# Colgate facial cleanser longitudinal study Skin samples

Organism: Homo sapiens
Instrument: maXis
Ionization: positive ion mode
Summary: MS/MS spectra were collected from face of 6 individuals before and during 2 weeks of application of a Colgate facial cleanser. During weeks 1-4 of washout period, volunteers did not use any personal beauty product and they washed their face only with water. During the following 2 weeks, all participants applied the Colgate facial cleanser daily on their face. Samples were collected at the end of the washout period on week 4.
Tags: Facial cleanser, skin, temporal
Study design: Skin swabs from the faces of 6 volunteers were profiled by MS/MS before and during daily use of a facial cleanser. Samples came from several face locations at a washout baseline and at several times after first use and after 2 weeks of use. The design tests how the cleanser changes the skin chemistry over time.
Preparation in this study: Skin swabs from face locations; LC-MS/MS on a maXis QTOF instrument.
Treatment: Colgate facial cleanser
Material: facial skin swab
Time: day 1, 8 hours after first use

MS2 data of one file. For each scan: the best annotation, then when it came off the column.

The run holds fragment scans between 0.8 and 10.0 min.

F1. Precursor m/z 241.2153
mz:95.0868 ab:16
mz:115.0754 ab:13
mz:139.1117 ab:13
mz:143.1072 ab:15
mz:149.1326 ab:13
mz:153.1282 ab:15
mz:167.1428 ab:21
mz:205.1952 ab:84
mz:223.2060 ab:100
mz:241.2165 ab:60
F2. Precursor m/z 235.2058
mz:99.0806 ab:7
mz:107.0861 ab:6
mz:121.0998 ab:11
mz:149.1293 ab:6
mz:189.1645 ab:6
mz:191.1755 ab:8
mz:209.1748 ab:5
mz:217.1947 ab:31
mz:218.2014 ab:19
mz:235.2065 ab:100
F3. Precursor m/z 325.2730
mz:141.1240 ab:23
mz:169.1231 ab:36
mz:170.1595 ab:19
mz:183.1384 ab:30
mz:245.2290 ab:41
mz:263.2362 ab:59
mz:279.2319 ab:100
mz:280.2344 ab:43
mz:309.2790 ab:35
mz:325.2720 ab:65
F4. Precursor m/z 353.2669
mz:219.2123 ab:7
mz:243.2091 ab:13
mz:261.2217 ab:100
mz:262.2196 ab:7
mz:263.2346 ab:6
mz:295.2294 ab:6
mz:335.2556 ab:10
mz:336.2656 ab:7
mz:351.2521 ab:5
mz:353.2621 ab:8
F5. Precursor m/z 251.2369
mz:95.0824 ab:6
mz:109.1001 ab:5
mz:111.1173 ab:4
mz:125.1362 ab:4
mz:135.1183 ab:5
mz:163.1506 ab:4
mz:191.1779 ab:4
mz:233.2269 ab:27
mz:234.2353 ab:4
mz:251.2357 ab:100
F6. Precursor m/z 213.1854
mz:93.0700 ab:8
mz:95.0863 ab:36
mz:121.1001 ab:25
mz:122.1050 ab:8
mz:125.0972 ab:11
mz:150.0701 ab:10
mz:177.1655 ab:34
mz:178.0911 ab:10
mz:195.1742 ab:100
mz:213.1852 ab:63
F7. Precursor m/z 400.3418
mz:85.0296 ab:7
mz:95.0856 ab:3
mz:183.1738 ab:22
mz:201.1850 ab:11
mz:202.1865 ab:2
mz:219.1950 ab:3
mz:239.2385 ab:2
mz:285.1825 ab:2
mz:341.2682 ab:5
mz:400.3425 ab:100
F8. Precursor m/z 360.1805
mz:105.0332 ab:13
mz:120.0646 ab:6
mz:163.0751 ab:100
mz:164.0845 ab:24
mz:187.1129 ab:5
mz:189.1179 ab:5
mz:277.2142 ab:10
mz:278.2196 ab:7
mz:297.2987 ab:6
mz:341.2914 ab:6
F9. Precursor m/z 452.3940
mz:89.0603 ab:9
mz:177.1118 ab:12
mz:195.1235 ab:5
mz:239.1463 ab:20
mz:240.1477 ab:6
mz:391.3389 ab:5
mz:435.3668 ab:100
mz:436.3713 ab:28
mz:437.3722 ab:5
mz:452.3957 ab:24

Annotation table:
F1 (241.2153): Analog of delta-Tridecalactone (CCCCCCCCC1CCCC(=O)O1); mass difference +28.0313, +C2H4. So [M+H]+ of C15H28O2. The formula is firmer than the structure. Observed at 6.84 min.
Peaks:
  95.0868 C7H11+
  115.0754 C6H11O2+
  139.1117 C9H15O+
  143.1072 C8H15O2+ loss of C7H14
  153.1282 C10H17O+ loss of C5H12O
  167.1428 C11H19O+ loss of C4H10O
  205.1952 C15H25+ loss of 2 H2O
  223.2060 C15H27O+ loss of H2O
  241.2165 C15H29O2+ (precursor)
F2 (235.2058): Composition C16H27O+; not identified further. Observed at 6.77 min.
Peaks:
  99.0806 C6H11O+
  107.0861 C8H11+
  189.1645 C14H21+ loss of C2H6O
  217.1947 C16H25+ loss of H2O
  235.2065 C16H27O+ (precursor)
Candidates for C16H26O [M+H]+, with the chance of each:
  CC1CC(C)(C)C2=C(CC3(C)OC3C2)C1(C)C, p=12%
  CC1C=CCC(CCCC2=CCCC(O)C2)C1, p=6%
  none of these, p=82%
F3 (325.2730): Composition C20H37O3+; not identified further. Observed at 7.57 min.
Peaks:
  169.1231 C10H17O2+
  183.1384 C11H19O2+
  263.2362 C18H31O+ loss of C2H6O2
  279.2319 C18H31O2+ loss of C2H6O
  325.2720 C20H37O3+ (precursor)
F4 (353.2669): Ion C21H37O4+, likely [M+H]+ of C21H36O4; structure open. Observed at 6.02 min.
Peaks:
  219.2123 C16H27+
  243.2091 C18H27+
  261.2217 C18H29O+ loss of C3H8O3
  295.2294 C18H31O3+ loss of C3H6O
F5 (251.2369): Composition C17H31O+; not identified further. Observed at 7.54 min.
Peaks:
  109.1001 C8H13+
  111.1173 C8H15+
  135.1183 C10H15+
  233.2269 C17H29+ loss of H2O
  251.2357 C17H31O+ (precursor)
F6 (213.1854): Ion C13H25O2+, likely [M+H]+ of C13H24O2; structure open. Observed at 6.20 min.
Peaks:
  93.0700 C7H9+
  95.0863 C7H11+
  125.0972 C8H13O+ loss of C5H12O
  195.1742 C13H23O+ loss of H2O
  213.1852 C13H25O2+ (precursor)
Candidates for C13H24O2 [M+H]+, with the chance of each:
  delta-Tridecalactone, CCCCCCCCC1CCCC(=O)O1, p=24%
  10-Methyldodecan-4-olide, CCC(C)CCCCCC1CCC(=O)O1, p=4%
  5-[(4S)-4-methyloctyl]oxolan-2-one, CCCCC(C)CCCC1CCC(=O)O1, p=4%
  none of these, p=68%
F7 (400.3418): Composition C23H46NO4+; not identified further. Class: Fatty Acyls. Observed at 6.30 min.
Peaks:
  85.0296 C4H5O2+
  95.0856 C7H11+
  183.1738 C12H23O+
  201.1850 C12H25O2+
  219.1950 C12H27O3+
  239.2385 C16H31O+
  341.2682 C20H37O4+ loss of C3H9N
  400.3425 C23H46NO4+ (precursor)
F8 (360.1805): Composition C20H26NO5+; not identified further. Observed at 6.00 min.
Peaks:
  105.0332 C7H5O+
  120.0646 C4H10NO3+
  163.0751 C10H11O2+
  187.1129 C13H15O+
F9 (452.3940): Ion C24H54NO6+, likely [M+NH4]+ of C24H50O6; structure open. Class: Organooxygen compounds. Observed at 7.40 min.
Peaks:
  195.1235 C8H19O5+
  435.3668 C24H51O6+ loss of NH3
  452.3957 C24H54NO6+ (precursor)
Candidates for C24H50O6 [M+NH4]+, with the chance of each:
  CCCCCCCCCCCCCCOCCOCCOCCOCCOCCO, p=52%
  none of these, p=48%
